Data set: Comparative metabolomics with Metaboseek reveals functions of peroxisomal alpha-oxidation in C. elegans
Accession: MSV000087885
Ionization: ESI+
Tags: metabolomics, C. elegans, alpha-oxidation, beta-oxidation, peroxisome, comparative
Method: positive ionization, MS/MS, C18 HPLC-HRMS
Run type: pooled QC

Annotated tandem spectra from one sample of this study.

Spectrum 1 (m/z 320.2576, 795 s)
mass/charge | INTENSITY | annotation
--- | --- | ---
62.0605 | 1000 | C2H8NO+
81.0700 | 41 | C6H9+
93.0699 | 39 | 
95.0855 | 35 | 
107.0854 | 37 | 
119.0853 | 64 | C9H11+
121.1009 | 45 | C9H13+ loss of C11H21NO2
130.0860 | 48 | C6H12NO2+ loss of C14H22
133.1008 | 50 | C10H13+ loss of C10H21NO2
135.1165 | 52 | C10H15+ loss of C10H19NO2
144.1016 | 33 | 
147.1165 | 40 | C11H15+ loss of C9H19NO2
149.1322 | 61 | C11H17+ loss of C9H17NO2
161.1321 | 76 | C12H17+ loss of C8H17NO2
163.1478 | 43 | C12H19+ loss of C8H15NO2
175.1478 | 194 | C13H19+ loss of C7H15NO2
217.1946 | 132 | C16H25+ loss of C4H9NO2
231.2102 | 41 | C17H27+ loss of C3H7NO2
241.1945 | 144 | C18H25+ loss of C2H9NO2
259.2050 | 310 | C18H27O+ loss of C2H7NO
302.2470 | 31 | 
320.2576 | 629 | C20H34NO2+ precursor
Interpretation: Lipid: NAE 18:4 (C20H33NO2, [M+H]+).

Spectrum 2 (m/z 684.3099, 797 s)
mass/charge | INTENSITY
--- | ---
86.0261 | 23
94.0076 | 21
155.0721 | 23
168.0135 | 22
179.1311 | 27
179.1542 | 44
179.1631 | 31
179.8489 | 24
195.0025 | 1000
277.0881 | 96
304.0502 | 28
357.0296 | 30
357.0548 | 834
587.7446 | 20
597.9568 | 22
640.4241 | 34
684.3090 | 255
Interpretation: Not annotated.

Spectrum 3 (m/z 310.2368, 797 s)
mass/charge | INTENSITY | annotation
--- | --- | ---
55.0547 | 39 | 
62.0605 | 417 | C2H8NO+
67.0545 | 59 | C5H7+
69.0703 | 94 | C5H9+
81.0700 | 65 | C6H9+
83.0855 | 39 | 
86.0602 | 1000 | C4H8NO+
91.0543 | 36 | 
95.0855 | 77 | C7H11+
97.0648 | 51 | C6H9O+
98.0600 | 220 | C5H8NO+
109.1009 | 55 | C8H13+
119.0851 | 41 | C9H11+ loss of C9H21NO3
135.1165 | 54 | C10H15+ loss of C8H17NO3
168.1016 | 37 | 
179.1490 | 37 | 
184.0969 | 38 | 
186.1118 | 37 | 
189.1632 | 51 | C14H21+ loss of C4H11NO3
292.2266 | 132 | C18H30NO2+ loss of H2O
292.2627 | 755 | 
310.2372 | 181 | C18H32NO3+ precursor
Interpretation: The ion is C18H32NO3+.

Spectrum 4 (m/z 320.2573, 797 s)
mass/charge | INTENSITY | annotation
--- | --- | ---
62.0605 | 1000 | C2H8NO+
81.0701 | 45 | C6H9+
86.0602 | 82 | C4H8NO+
93.0700 | 45 | C7H9+
107.0852 | 39 | 
119.0852 | 59 | C9H11+
121.1010 | 57 | C9H13+ loss of C11H21NO2
130.0860 | 52 | C6H12NO2+ loss of C14H22
133.1008 | 45 | C10H13+ loss of C10H21NO2
135.1165 | 43 | C10H15+ loss of C10H19NO2
147.1167 | 49 | C11H15+ loss of C9H19NO2
149.1324 | 47 | C11H17+ loss of C9H17NO2
161.1322 | 86 | C12H17+ loss of C8H17NO2
163.1478 | 41 | C12H19+ loss of C8H15NO2
175.1479 | 184 | C13H19+ loss of C7H15NO2
189.1268 | 33 | 
217.1948 | 121 | C16H25+ loss of C4H9NO2
223.8045 | 33 | 
231.2105 | 44 | C17H27+ loss of C3H7NO2
241.1945 | 133 | C18H25+ loss of C2H9NO2
259.2051 | 291 | C18H27O+ loss of C2H7NO
320.2577 | 646 | C20H34NO2+ precursor
Interpretation: [M+H]+ of NAE 18:4, C20H33NO2 (rule-based lipid annotation).

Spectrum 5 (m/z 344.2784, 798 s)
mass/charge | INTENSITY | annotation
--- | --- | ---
57.0704 | 41 | C4H9+
62.0605 | 1000 | C2H8NO+
67.0546 | 54 | C5H7+
69.0703 | 29 | 
79.0545 | 43 | C6H7+
81.0700 | 52 | C6H9+
88.0394 | 42 | C3H6NO2+
93.0698 | 53 | C7H9+
95.0855 | 57 | C7H11+
107.0854 | 45 | C8H11+
109.1010 | 27 | 
121.1010 | 46 | C9H13+
130.0860 | 32 | 
145.1013 | 25 | 
214.1434 | 35 | 
241.1944 | 31 | 
247.2051 | 23 | 
265.1949 | 25 | 
283.2049 | 67 | 
308.2577 | 150 | C19H34NO2+ loss of 2 H2O
326.2682 | 247 | C19H36NO3+ loss of H2O
344.2790 | 54 | C19H38NO4+ precursor
Interpretation: The ion is C19H38NO4+.

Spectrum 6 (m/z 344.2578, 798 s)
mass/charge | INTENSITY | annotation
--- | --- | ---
57.0704 | 41 | C4H9+
62.0605 | 1000 | C2H8NO+
67.0546 | 56 | C5H7+
69.0702 | 30 | 
79.0544 | 45 | C6H7+
81.0700 | 51 | C6H9+
88.0394 | 38 | 
93.0699 | 55 | C7H9+
95.0855 | 67 | C7H11+
107.0853 | 25 | 
109.1009 | 32 | 
121.1009 | 66 | C9H13+
135.1166 | 37 | 
199.1479 | 21 | 
205.1947 | 30 | 
214.1430 | 23 | 
241.1942 | 35 | 
247.2048 | 34 | 
283.2043 | 59 | C20H27O+ loss of C2H7NO
308.2575 | 206 | 
326.2680 | 285 | 
344.2578 | 183 | C22H34NO2+ precursor
Interpretation: Fragments are those of a N-acylethanolamine. Mass fits NAE 20:6, C22H33NO2, as [M+H]+.

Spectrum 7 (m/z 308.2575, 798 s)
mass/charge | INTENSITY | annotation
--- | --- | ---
57.0705 | 81 | C4H9+
62.0605 | 794 | C2H8NO+
67.0547 | 70 | C5H7+
81.0700 | 77 | C6H9+
86.0603 | 125 | C4H8NO+
93.0700 | 78 | C7H9+
95.0856 | 65 | C7H11+
121.1010 | 75 | C9H13+ loss of C10H21NO2
135.1163 | 79 | C10H15+ loss of C9H19NO2
135.1496 | 60 | 
156.1737 | 66 | C10H22N+ loss of C9H12O2
172.0350 | 61 | 
179.0942 | 71 | 
179.1522 | 120 | 
179.1605 | 103 | 
184.1326 | 64 | C10H18NO2+ loss of C9H16
185.8096 | 61 | 
205.1948 | 99 | C15H25+ loss of C4H9NO2
247.2047 | 73 | C17H27O+ loss of C2H7NO
304.0343 | 101 | 
304.0540 | 103 | 
308.2577 | 1000 | C19H34NO2+ precursor
Interpretation: Level 3: NAE 17:3 | C19H33NO2 | [M+H]+. Double-bond position and branching are not determined. May be an in-source fragment of 5.

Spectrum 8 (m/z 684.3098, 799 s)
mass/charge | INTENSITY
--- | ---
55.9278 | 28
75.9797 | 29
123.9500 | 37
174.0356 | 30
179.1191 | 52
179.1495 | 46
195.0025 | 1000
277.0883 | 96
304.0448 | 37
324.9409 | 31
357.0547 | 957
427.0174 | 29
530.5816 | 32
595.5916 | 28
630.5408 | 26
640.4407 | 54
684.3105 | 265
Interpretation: Not annotated.

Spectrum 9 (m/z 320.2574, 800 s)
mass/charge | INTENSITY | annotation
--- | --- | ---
62.0605 | 1000 | C2H8NO+
67.0547 | 41 | C5H7+
79.0544 | 41 | C6H7+
81.0699 | 67 | C6H9+
86.0601 | 263 | C4H8NO+
94.0472 | 40 | 
119.0853 | 50 | C9H11+
121.1010 | 55 | C9H13+ loss of C11H21NO2
135.1166 | 40 | 
161.1320 | 94 | C12H17+ loss of C8H17NO2
175.1478 | 171 | C13H19+ loss of C7H15NO2
179.1079 | 52 | 
179.1469 | 84 | 
179.1565 | 59 | 
179.8472 | 42 | 
217.1946 | 117 | C16H25+ loss of C4H9NO2
223.0926 | 158 | 
241.1947 | 126 | C18H25+ loss of C2H9NO2
259.2046 | 314 | C18H27O+ loss of C2H7NO
302.2483 | 48 | 
304.0432 | 111 | 
320.2576 | 815 | C20H34NO2+ precursor
Interpretation: Level 3: NAE 18:4 | C20H33NO2 | [M+H]+.

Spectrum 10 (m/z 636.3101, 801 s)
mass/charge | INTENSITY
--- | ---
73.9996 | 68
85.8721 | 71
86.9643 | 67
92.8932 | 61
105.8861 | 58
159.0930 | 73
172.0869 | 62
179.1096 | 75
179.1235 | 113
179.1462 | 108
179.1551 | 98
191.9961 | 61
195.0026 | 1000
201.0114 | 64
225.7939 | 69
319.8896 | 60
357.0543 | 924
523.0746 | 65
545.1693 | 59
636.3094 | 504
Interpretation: Unknown.

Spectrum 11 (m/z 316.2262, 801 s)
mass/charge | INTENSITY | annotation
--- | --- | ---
62.0605 | 955 | C2H8NO+
85.8675 | 77 | 
88.0339 | 65 | 
95.0855 | 104 | C7H11+
107.0853 | 84 | C8H11+
117.0693 | 68 | C9H9+ loss of C11H21NO2
133.1005 | 71 | C10H13+ loss of C10H17NO2
145.1010 | 81 | C11H13+ loss of C9H17NO2
157.1008 | 91 | C12H13+ loss of C8H17NO2
169.2209 | 91 | 
171.1165 | 102 | C13H15+ loss of C7H15NO2
179.1099 | 80 | 
179.1380 | 79 | 
179.1469 | 107 | 
211.0648 | 64 | 
211.1470 | 74 | C16H19+ loss of C4H11NO2
213.1632 | 566 | C16H21+ loss of C4H9NO2
227.1781 | 72 | C17H23+ loss of C3H7NO2
237.1631 | 109 | C18H21+ loss of C2H9NO2
255.1738 | 313 | C18H23O+ loss of C2H7NO
304.0471 | 116 | 
316.2266 | 1000 | C20H30NO2+ precursor
Interpretation: The ion is C20H30NO2+.

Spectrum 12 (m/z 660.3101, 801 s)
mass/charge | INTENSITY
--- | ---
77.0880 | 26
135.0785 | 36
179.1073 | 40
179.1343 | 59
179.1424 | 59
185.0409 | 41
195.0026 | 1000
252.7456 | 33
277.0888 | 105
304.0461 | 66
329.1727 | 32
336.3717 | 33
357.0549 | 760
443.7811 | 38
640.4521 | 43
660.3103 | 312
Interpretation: Not annotated.

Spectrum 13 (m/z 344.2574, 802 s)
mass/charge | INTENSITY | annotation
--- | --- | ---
62.0605 | 1000 | C2H8NO+
67.0546 | 49 | C5H7+
79.0545 | 69 | C6H7+
81.0701 | 52 | C6H9+
93.0699 | 82 | C7H9+
95.0855 | 64 | C7H11+
107.0853 | 40 | C8H11+
121.1010 | 85 | C9H13+
130.0861 | 50 | C6H12NO2+
131.0853 | 56 | C10H11+
133.1010 | 55 | C10H13+
135.1165 | 41 | C10H15+
145.1009 | 44 | C11H13+ loss of C11H21NO2
147.1167 | 43 | C11H15+ loss of C11H19NO2
171.1166 | 49 | C13H15+ loss of C9H19NO2
185.1320 | 40 | C14H17+ loss of C8H17NO2
199.1478 | 62 | C15H19+ loss of C7H15NO2
210.1485 | 49 | C12H20NO2+ loss of C10H14
241.1946 | 111 | C18H25+ loss of C4H9NO2
265.1945 | 80 | C20H25+ loss of C2H9NO2
283.2050 | 163 | C20H27O+ loss of C2H7NO
344.2577 | 441 | C22H34NO2+ precursor
Interpretation: N-acylethanolamine; NAE 20:6; C22H33NO2; [M+H]+.

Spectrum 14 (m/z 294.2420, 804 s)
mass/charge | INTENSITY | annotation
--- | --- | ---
62.0604 | 1000 | C2H8NO+
67.0545 | 64 | C5H7+
79.0544 | 84 | C6H7+
81.0701 | 99 | C6H9+
85.0650 | 56 | C5H9O+
85.8660 | 41 | 
93.0698 | 117 | C7H9+
95.0854 | 56 | C7H11+ loss of C11H21NO2
107.0853 | 96 | C8H11+ loss of C10H21NO2
109.1008 | 45 | C8H13+ loss of C10H19NO2
121.1009 | 99 | C9H13+ loss of C9H19NO2
135.1165 | 56 | C10H15+ loss of C8H17NO2
149.0956 | 41 | C10H13O+ loss of C8H19NO
149.1321 | 178 | C11H17+ loss of C7H15NO2
179.1475 | 44 | 
179.1556 | 61 | 
179.1646 | 48 | 
191.1790 | 99 | C14H23+ loss of C4H9NO2
215.1788 | 107 | C16H23+ loss of C2H9NO2
233.1891 | 249 | C16H25O+ loss of C2H7NO
276.2319 | 37 | 
294.2421 | 327 | C18H32NO2+ precursor
Interpretation: Lipid: NAE 16:3 (C18H31NO2, [M+H]+). The chain is known only by its carbons and double bonds.

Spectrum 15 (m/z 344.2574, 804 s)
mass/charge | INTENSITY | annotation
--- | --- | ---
62.0605 | 1000 | C2H8NO+
67.0546 | 50 | C5H7+
79.0545 | 73 | C6H7+
81.0701 | 45 | C6H9+
93.0699 | 74 | C7H9+
95.0855 | 55 | C7H11+
121.1009 | 83 | C9H13+
130.0861 | 48 | C6H12NO2+
131.0853 | 50 | C10H11+
133.1011 | 48 | C10H13+
144.1017 | 45 | C7H14NO2+
145.1010 | 47 | C11H13+ loss of C11H21NO2
149.0959 | 45 | C10H13O+ loss of C12H21NO
157.1008 | 45 | C12H13+ loss of C10H21NO2
159.1169 | 38 | 
171.1162 | 42 | C13H15+ loss of C9H19NO2
199.1475 | 55 | C15H19+ loss of C7H15NO2
210.1485 | 65 | C12H20NO2+ loss of C10H14
241.1947 | 105 | C18H25+ loss of C4H9NO2
265.1945 | 76 | C20H25+ loss of C2H9NO2
283.2052 | 177 | C20H27O+ loss of C2H7NO
344.2575 | 484 | C22H34NO2+ precursor
Interpretation: [M+H]+ of NAE 20:6, C22H33NO2 (rule-based lipid annotation).

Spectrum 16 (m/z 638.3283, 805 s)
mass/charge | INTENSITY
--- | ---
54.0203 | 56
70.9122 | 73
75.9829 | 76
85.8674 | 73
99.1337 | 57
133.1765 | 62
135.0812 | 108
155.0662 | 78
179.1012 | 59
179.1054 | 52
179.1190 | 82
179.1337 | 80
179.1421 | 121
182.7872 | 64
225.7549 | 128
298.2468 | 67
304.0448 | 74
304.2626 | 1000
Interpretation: Unassigned.

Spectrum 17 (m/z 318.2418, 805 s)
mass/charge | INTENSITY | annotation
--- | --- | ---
62.0604 | 905 | C2H8NO+
67.0546 | 49 | C5H7+
81.0700 | 42 | C6H9+
95.0854 | 57 | C7H11+
117.0695 | 59 | C9H9+
119.0852 | 38 | C9H11+ loss of C11H21NO2
121.1009 | 47 | C9H13+ loss of C11H19NO2
128.0705 | 73 | C6H10NO2+ loss of C14H22
131.0851 | 96 | C10H11+ loss of C10H21NO2
135.1166 | 65 | C10H15+ loss of C10H17NO2
145.1009 | 107 | C11H13+ loss of C9H19NO2
159.1164 | 65 | C12H15+ loss of C8H17NO2
161.1323 | 40 | C12H17+ loss of C8H15NO2
173.1321 | 128 | C13H17+ loss of C7H15NO2
182.1170 | 40 | C10H16NO2+ loss of C10H16
187.1113 | 54 | C13H15O+ loss of C7H17NO
213.1633 | 60 | C16H21+ loss of C4H11NO2
215.1791 | 667 | C16H23+ loss of C4H9NO2
229.1947 | 163 | C17H25+ loss of C3H7NO2
239.1786 | 105 | C18H23+ loss of C2H9NO2
257.1894 | 442 | C18H25O+ loss of C2H7NO
318.2421 | 1000 | C20H32NO2+ precursor
Interpretation: N-acylethanolamine; NAE 18:5; C20H31NO2; [M+H]+.

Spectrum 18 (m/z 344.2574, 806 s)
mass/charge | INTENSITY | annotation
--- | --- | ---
62.0605 | 1000 | C2H8NO+
67.0546 | 76 | C5H7+
79.0545 | 93 | C6H7+
91.0541 | 46 | C7H7+
93.0698 | 78 | C7H9+
95.0854 | 39 | 
121.1009 | 79 | C9H13+
123.9504 | 43 | 
131.0851 | 52 | C10H11+
155.0733 | 43 | 
171.1167 | 44 | C13H15+ loss of C9H19NO2
179.1236 | 46 | 
179.1334 | 60 | 
185.1319 | 60 | C14H17+ loss of C8H17NO2
199.1473 | 51 | C15H19+ loss of C7H15NO2
223.1476 | 37 | 
226.0148 | 82 | 
241.1945 | 93 | C18H25+ loss of C4H9NO2
265.1945 | 87 | C20H25+ loss of C2H9NO2
283.2045 | 167 | C20H27O+ loss of C2H7NO
304.0507 | 45 | 
344.2574 | 458 | C22H34NO2+ precursor
Interpretation: N-acylethanolamine; NAE 20:6; C22H33NO2; [M+H]+.

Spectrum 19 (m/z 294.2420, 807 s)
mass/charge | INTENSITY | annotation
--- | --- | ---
57.0704 | 24 | 
62.0605 | 1000 | C2H8NO+
67.0546 | 55 | C5H7+
79.0544 | 28 | 
81.0701 | 85 | C6H9+
85.0649 | 29 | 
93.0698 | 47 | C7H9+
95.0854 | 58 | C7H11+ loss of C11H21NO2
107.0853 | 41 | C8H11+ loss of C10H21NO2
109.1009 | 22 | 
121.1010 | 45 | C9H13+ loss of C9H19NO2
123.1164 | 26 | 
131.0854 | 24 | 
135.1165 | 81 | C10H15+ loss of C8H17NO2
144.1016 | 23 | 
145.1008 | 31 | 
149.1323 | 111 | C11H17+ loss of C7H15NO2
191.1787 | 26 | 
205.1947 | 22 | 
215.1788 | 79 | C16H23+ loss of C2H9NO2
233.1895 | 103 | C16H25O+ loss of C2H7NO
294.2422 | 305 | C18H32NO2+ precursor
Interpretation: Fragments are those of a N-acylethanolamine. Mass fits NAE 16:3, C18H31NO2, as [M+H]+.

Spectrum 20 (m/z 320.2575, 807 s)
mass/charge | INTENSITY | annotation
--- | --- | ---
62.0605 | 1000 | C2H8NO+
67.0546 | 35 | 
81.0701 | 44 | C6H9+
93.0697 | 39 | 
95.0855 | 43 | C7H11+
107.0852 | 34 | 
119.0853 | 59 | C9H11+
121.1009 | 50 | C9H13+ loss of C11H21NO2
130.0859 | 35 | 
133.1010 | 46 | C10H13+ loss of C10H21NO2
135.1165 | 45 | C10H15+ loss of C10H19NO2
147.1161 | 46 | C11H15+ loss of C9H19NO2
149.1320 | 42 | C11H17+ loss of C9H17NO2
161.1323 | 65 | C12H17+ loss of C8H17NO2
163.1479 | 51 | C12H19+ loss of C8H15NO2
175.1477 | 152 | C13H19+ loss of C7H15NO2
217.1945 | 161 | C16H25+ loss of C4H9NO2
231.2100 | 53 | C17H27+ loss of C3H7NO2
241.1946 | 100 | C18H25+ loss of C2H9NO2
259.2050 | 270 | C18H27O+ loss of C2H7NO
302.2472 | 36 | 
320.2576 | 558 | C20H34NO2+ precursor
Interpretation: Fragments are those of a N-acylethanolamine. Mass fits NAE 18:4, C20H33NO2, as [M+H]+.

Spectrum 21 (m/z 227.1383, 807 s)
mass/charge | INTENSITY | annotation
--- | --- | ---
68.0498 | 598 | C4H6N+ loss of C7H13NO3
69.0703 | 29 | 
70.0655 | 115 | C4H8N+ loss of C7H11NO3
72.0811 | 196 | C4H10N+ loss of C7H9NO3
86.0966 | 147 | C5H12N+ loss of C6H7NO3
100.0755 | 49 | C5H10NO+ loss of C6H9NO2
113.0707 | 219 | C5H9N2O+ loss of C6H10O2
132.1014 | 48 | C6H14NO2+ loss of C5H5NO
139.1227 | 153 | C8H15N2+ loss of C3H4O3
153.1382 | 56 | C9H17N2+ loss of C2H2O3
167.1175 | 1000 | C9H15N2O+ loss of C2H4O2
179.1150 | 21 | 
181.1331 | 468 | C10H17N2O+ loss of CH2O2
195.1116 | 26 | 
209.1272 | 23 | 
224.0488 | 25 | 
224.0613 | 22 | 
227.1380 | 124 | C11H19N2O3+ precursor
Interpretation: Likely formula C11H18N2O3 ([M+H]+, ion C11H19N2O3+). Likely class: Carboxylic acids and derivatives.

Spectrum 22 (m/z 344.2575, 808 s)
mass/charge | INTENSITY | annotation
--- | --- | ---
62.0605 | 1000 | C2H8NO+
67.0546 | 56 | C5H7+
79.0545 | 62 | C6H7+
81.0700 | 40 | C6H9+
91.0543 | 39 | 
93.0699 | 86 | C7H9+
95.0856 | 49 | C7H11+
119.0854 | 39 | 
121.1007 | 93 | C9H13+
130.0861 | 42 | C6H12NO2+
135.1168 | 44 | C10H15+
149.0956 | 42 | C10H13O+ loss of C12H21NO
171.1166 | 43 | C13H15+ loss of C9H19NO2
185.1322 | 47 | C14H17+ loss of C8H17NO2
199.1478 | 53 | C15H19+ loss of C7H15NO2
209.1324 | 46 | 
210.1486 | 54 | C12H20NO2+ loss of C10H14
225.0908 | 50 | 
241.1945 | 105 | C18H25+ loss of C4H9NO2
265.1947 | 84 | C20H25+ loss of C2H9NO2
283.2050 | 156 | C20H27O+ loss of C2H7NO
344.2574 | 348 | C22H34NO2+ precursor
Interpretation: Level 3: NAE 20:6 | C22H33NO2 | [M+H]+. Double-bond position and branching are not determined.

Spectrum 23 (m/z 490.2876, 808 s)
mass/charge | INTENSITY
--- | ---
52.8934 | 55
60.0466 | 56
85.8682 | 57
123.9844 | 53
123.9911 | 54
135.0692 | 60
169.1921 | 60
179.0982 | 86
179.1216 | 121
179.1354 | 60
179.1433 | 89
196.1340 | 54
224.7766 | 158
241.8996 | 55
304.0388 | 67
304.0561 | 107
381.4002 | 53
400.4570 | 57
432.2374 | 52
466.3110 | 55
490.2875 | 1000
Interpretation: No confident match or formula.

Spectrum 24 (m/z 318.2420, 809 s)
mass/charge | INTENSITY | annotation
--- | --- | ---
62.0604 | 1000 | C2H8NO+
67.0545 | 52 | C5H7+
79.0544 | 58 | C6H7+
81.0701 | 43 | C6H9+
91.0541 | 39 | 
93.0700 | 42 | C7H9+
95.0854 | 61 | C7H11+
117.0696 | 44 | C9H9+
119.0852 | 66 | C9H11+ loss of C11H21NO2
121.1007 | 53 | C9H13+ loss of C11H19NO2
131.0850 | 61 | C10H11+ loss of C10H21NO2
133.1009 | 35 | 
145.1006 | 62 | C11H13+ loss of C9H19NO2
149.0957 | 44 | C10H13O+ loss of C10H19NO
161.1317 | 39 | 
173.1320 | 109 | C13H17+ loss of C7H15NO2
213.1633 | 38 | 
215.1786 | 117 | C16H23+ loss of C4H9NO2
239.1788 | 64 | C18H23+ loss of C2H9NO2
257.1891 | 179 | C18H25O+ loss of C2H7NO
300.2321 | 46 | C20H30NO+ loss of H2O
318.2423 | 394 | C20H32NO2+ precursor
Interpretation: NAE 18:5, C20H31NO2, [M+H]+; N-acylethanolamine by its class-specific fragments.

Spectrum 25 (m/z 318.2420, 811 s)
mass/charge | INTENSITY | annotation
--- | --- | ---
62.0605 | 1000 | C2H8NO+
67.0545 | 52 | C5H7+
69.0702 | 31 | 
79.0546 | 43 | C6H7+
81.0700 | 54 | C6H9+
93.0698 | 38 | 
95.0855 | 35 | 
107.0852 | 43 | C8H11+
133.1007 | 38 | 
145.1010 | 37 | 
147.1166 | 44 | C11H15+ loss of C9H17NO2
159.1164 | 55 | C12H15+ loss of C8H17NO2
173.1321 | 74 | C13H17+ loss of C7H15NO2
179.1378 | 48 | 
179.1465 | 46 | 
197.1325 | 35 | 
215.1790 | 120 | C16H23+ loss of C4H9NO2
225.8677 | 41 | 
239.1784 | 38 | 
257.1892 | 160 | C18H25O+ loss of C2H7NO
304.0428 | 31 | 
318.2419 | 509 | C20H32NO2+ precursor
Interpretation: Level 3: NAE 18:5 | C20H31NO2 | [M+H]+. Double-bond position and branching are not determined.
